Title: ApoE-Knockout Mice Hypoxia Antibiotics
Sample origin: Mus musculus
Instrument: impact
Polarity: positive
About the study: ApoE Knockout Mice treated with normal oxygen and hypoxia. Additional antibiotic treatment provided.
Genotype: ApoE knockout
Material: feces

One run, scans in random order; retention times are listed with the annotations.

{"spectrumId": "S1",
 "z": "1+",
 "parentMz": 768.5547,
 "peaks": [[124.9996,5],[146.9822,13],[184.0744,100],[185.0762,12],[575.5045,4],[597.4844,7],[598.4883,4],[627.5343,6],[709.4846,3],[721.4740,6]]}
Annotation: Ion formula C43H79NO8P+; adduct and structure open. Class: Glycerophospholipids. RT 5.2 min.

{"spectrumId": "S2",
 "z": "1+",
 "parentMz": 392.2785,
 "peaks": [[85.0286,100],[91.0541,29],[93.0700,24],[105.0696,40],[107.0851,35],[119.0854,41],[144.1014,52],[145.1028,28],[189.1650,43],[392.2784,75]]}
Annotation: Ion formula C23H38NO4+; adduct and structure open. RT 2.8 min.

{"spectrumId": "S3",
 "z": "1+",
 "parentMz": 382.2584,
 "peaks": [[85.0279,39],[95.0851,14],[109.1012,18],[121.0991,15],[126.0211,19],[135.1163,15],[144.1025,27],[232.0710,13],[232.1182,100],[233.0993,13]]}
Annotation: Ion formula C21H36NO5+; adduct and structure open. RT 2.5 min.

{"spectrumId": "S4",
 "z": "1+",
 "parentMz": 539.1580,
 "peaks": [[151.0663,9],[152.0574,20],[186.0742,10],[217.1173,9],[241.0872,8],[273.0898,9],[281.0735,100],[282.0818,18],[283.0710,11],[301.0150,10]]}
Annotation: Ion formula C20H28N4NaO12+; adduct and structure open. This ion alone may not settle the call. RT 0.5 min.

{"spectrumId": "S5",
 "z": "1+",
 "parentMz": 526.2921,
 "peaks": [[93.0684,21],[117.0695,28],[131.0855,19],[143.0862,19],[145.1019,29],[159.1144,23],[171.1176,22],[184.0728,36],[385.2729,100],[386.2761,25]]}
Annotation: Ion formula C27H45NO7P+; adduct and structure open. RT 3.3 min.
